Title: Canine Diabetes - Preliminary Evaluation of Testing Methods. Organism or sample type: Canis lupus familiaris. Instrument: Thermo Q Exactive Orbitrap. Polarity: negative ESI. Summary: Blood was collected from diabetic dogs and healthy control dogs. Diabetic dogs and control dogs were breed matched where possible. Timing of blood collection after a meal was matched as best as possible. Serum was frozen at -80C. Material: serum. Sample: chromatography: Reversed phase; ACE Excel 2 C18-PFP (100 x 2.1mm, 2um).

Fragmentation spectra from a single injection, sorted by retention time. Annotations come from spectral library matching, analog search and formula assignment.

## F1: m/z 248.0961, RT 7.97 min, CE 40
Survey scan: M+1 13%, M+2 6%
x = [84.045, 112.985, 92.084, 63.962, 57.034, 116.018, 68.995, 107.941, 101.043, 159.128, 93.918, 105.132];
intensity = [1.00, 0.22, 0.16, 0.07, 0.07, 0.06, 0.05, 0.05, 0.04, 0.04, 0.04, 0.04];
annotation = ["C4H6NO- (C6H12O3S lost)", "", "", "", "C3H5O- (C7H13NO3S lost)", "C4H6NOS- (C6H12O3 lost)", "", "", "C5H9S- (C5H9NO4 lost)", "", "", ""]
Result: C10H18NO4S-; most likely C10H19NO4S as [M-H]-. No structure assigned.

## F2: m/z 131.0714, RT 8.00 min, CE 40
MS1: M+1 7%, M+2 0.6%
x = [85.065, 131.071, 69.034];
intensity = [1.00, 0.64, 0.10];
annotation = ["C5H9O- (CH2O2 lost)", "C6H11O3- (precursor)", "C4H5O- (C2H6O2 lost)"]
Result: Ion formula C6H11O3-; adduct and structure open.

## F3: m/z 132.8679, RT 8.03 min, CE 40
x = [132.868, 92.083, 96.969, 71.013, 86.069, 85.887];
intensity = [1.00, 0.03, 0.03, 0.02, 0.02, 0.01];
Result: Unknown.

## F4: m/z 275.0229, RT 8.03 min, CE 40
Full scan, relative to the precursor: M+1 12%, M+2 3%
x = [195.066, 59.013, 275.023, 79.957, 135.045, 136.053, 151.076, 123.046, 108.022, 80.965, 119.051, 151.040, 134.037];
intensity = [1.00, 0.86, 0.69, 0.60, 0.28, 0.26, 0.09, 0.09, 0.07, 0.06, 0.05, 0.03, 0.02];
annotation = ["C10H11O4- from *Oc1ccc(CCC(=O)O)cc1OC", "C2H3O2- acetate or sugar cross-ring ion", "C10H11O7S- (precursor)", "", "C8H7O2- (C2H4O5S lost)", "C8H8O2-•", "C9H11O2- (CO5S lost)", "C7H7O2- (C3H4O5S lost)", "", "HO3S- (C10H10O4 lost)", "C8H7O- (C2H4O6S lost)", "C8H7O3- (C2H4O4S lost)", ""]
Result: C10H12O7S, seen as [M-H]-. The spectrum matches Dihydro-ferulic acid sulfate, COc1cc(CCC(=O)O)ccc1OS(=O)(=O)O (MSI level 2). Regioisomers cannot be ruled out by MS2.

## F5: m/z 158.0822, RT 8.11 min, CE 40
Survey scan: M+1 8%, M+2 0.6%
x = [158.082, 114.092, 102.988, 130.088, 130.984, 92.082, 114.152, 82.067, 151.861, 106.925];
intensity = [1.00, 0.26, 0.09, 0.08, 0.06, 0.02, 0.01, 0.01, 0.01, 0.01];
annotation = ["C7H12NO3- (precursor)", "C6H12NO- (CO2 lost)", "", "C6H12NO2- (CO lost)", "", "", "", "C5H8N- (C2H4O3 lost)", "", ""]
Result: C7H12NO3-; most likely C7H13NO3 as [M-H]-. No structure assigned.
Structure candidates for C7H13NO3 [M-H]-, most likely first: 0.18 3-amino-5-methyl-2-oxohexanoic acid, CC(C)CC(N)C(=O)C(=O)O | 0.16 2-formamido-4-methylpentanoic acid, CC(C)CC(NC=O)C(=O)O | 0.06 2-formamido-3-methylpentanoic acid, CCC(C)C(NC=O)C(=O)O | 0.06 3-amino-4-methyl-2-oxohexanoic acid, CCC(C)C(N)C(=O)C(=O)O | 0.06 2-(2-methylbutylamino)-2-oxoacetic acid, CCC(C)CNC(=O)C(=O)O | 0.48 not listed

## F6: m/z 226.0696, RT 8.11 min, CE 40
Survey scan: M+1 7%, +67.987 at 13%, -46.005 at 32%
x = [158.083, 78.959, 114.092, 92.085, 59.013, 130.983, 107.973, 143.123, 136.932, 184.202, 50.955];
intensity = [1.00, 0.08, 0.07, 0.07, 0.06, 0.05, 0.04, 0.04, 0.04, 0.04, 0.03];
annotation = ["C7H12NO3- (CHNaO2 lost)", "", "C6H12NO- (C2HNaO4 lost)", "", "C2H3O2- (C6H10NNaO3 lost)", "", "", "", "", "", ""]
Result: Ion formula C8H13NNaO5-; adduct and structure open. This ion alone may not settle the call.

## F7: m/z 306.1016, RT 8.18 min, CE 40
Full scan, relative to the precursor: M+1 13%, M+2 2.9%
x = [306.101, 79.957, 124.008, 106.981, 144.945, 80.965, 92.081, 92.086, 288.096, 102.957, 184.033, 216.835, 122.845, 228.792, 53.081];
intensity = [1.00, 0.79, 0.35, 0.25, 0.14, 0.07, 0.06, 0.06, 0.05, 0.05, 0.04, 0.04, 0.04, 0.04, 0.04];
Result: Unassigned.

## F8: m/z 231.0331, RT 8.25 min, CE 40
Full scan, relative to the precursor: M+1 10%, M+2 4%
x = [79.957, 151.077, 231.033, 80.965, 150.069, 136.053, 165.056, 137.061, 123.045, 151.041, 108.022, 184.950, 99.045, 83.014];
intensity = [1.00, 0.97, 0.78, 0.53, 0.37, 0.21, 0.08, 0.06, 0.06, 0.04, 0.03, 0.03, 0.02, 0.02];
annotation = ["", "C9H11O2- (SO3 lost)", "C9H11O5S- (precursor)", "HO3S- (C9H10O2 lost)", "C9H10O2-•", "C8H8O2-•", "C9H9O3- (H2O2S lost)", "C8H9O2- (CH2O3S lost)", "C7H7O2- (C2H4O3S lost)", "", "", "", "", ""]
Result: C9H11O5S-; most likely C9H12O5S as [M-H]-. No structure assigned.

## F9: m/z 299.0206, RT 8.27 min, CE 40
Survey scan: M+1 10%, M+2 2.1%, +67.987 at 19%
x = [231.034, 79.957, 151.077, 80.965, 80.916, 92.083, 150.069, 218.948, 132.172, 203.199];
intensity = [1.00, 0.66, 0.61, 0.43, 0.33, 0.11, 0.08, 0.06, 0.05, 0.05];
annotation = ["C9H11O5S- (CHNaO2 lost)", "", "C9H11O2- (CHNaO5S lost)", "HO3S-", "", "", "", "", "", ""]
Result: C10H12NaO7S-; most likely C9H12O5S as [M-H+HCOONa]-. No structure assigned. This ion alone may not settle the call.

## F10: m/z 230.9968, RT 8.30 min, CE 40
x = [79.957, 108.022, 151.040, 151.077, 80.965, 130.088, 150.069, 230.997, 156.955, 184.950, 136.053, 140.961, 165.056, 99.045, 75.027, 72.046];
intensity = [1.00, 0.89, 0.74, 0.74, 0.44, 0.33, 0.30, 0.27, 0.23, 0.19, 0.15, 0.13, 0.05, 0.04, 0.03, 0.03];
annotation = ["", "C6H4O2-•", "C8H7O3- (SO3 lost)", "", "HO3S- (C8H6O3 lost)", "", "", "C8H7O6S- (precursor)", "", "", "", "", "", "", "", ""]
Result: C8H7O6S-; most likely C8H8O6S as [M-H]-. No structure assigned. Class: Organic sulfuric acids and derivatives.

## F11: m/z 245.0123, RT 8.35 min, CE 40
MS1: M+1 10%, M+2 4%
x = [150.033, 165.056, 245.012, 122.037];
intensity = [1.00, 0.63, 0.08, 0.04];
annotation = ["C8H6O3-•", "C9H9O3- (SO3 lost)", "C9H9O6S- (precursor)", ""]
Result: C9H9O6S-; most likely C9H10O6S as [M-H]-. No structure assigned.
Structure candidates for C9H10O6S [M-H]-, most likely first: 0.13 COc1cc(C(C)=O)ccc1OS(=O)(=O)O (in silico) | 0.05 Paeonol sulfate, COc1ccc(C(C)=O)c(OS(=O)(=O)O)c1 | 0.82 not listed

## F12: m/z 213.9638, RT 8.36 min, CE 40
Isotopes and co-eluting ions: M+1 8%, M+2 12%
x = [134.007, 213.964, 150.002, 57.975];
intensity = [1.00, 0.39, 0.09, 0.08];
annotation = ["C7H4NS- (SO3 lost)", "C7H4NO3S2- (precursor)", "C7H4NOS- (O2S lost)", "CNS- (C6H4O3S lost)"]
Result: C7H4NO3S2-; most likely C7H5NO3S2 as [M-H]-. No structure assigned. Class: Benzothiazoles.
Structure candidates for C7H5NO3S2 [M-H]-, most likely first: 0.50 2-Benzothiazolesulfonic acid, O=S(=O)(O)c1nc2ccccc2s1 | 0.50 not listed

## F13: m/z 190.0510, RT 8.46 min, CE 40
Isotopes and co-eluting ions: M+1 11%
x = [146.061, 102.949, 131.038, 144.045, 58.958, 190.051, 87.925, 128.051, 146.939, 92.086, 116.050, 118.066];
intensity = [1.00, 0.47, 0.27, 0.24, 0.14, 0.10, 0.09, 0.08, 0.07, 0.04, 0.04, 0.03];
annotation = ["C9H8NO- (CO2 lost)", "", "C8H5NO-•", "C9H6NO- (CH2O2 lost)", "", "C10H8NO3- (precursor)", "", "C9H6N- (CH2O3 lost)", "", "", "", ""]
Result: Ion formula C10H8NO3-; adduct and structure open. Class: Indoles and derivatives.

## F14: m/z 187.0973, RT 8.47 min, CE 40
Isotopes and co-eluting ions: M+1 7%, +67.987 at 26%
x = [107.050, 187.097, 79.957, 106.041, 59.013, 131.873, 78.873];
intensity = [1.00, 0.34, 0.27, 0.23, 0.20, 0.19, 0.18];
annotation = ["C7H7O- (C2H8O3 lost)", "C9H15O4- (precursor)", "", "", "C2H3O2- (C7H12O2 lost)", "", ""]
Result: Ion formula C9H15O4-; adduct and structure open.

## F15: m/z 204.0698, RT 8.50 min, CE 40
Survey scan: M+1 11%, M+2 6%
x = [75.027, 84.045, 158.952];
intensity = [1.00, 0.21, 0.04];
annotation = ["C3H7S- (C5H7NO3 lost)", "C4H6NO- (C4H8O2S lost)", ""]
Result: Ion formula C8H14NO3S-; adduct and structure open.

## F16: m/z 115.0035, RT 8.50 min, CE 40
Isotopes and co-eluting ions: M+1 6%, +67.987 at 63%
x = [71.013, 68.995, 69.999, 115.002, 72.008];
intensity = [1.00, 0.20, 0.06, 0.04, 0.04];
annotation = ["C3H3O2- (CO2 lost)", "", "", "C4H3O4- (precursor)", ""]
Result: Ion formula C4H3O4-; adduct and structure open.

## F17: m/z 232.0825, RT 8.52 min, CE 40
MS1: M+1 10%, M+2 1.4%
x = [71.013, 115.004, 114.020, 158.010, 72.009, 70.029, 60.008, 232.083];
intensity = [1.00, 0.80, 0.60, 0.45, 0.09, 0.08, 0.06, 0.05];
annotation = ["C3H3O2- (C6H11NO4 lost)", "C4H3O4- (C5H11NO2 lost)", "C4H4NO3- (C5H10O3 lost)", "C5H4NO5- (C4H10O lost)", "C2H2NO2- (C7H12O4 lost)", "C3H4NO- (C6H10O5 lost)", "CH2NO2- (C8H12O4 lost)", "C9H14NO6- (precursor)"]
Result: C9H14NO6-; most likely C9H15NO6 as [M-H]-. No structure assigned. Class: Carboxylic acids and derivatives.
Structure candidates for C9H15NO6 [M-H]-, most likely first: 0.39 Nalpha-(tert-butoxycarbonyl)-l-aspartic acid, CC(C)(C)OC(=O)NC(CC(=O)O)C(=O)O | 0.61 not listed

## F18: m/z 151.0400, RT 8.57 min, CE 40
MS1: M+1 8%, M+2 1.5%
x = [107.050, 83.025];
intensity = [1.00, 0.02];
annotation = ["C7H7O- (CO2 lost)", ""]
Result: C8H7O3-; most likely C8H8O3 as [M-H]-. No structure assigned.
Structure candidates for C8H8O3 [M-H]-, most likely first: 0.19 4-hydroxyphenylacetic acid, O=C(O)Cc1ccc(O)cc1 | 0.03 Mandelic acid, O=C(O)C(O)c1ccccc1 | 0.78 not listed
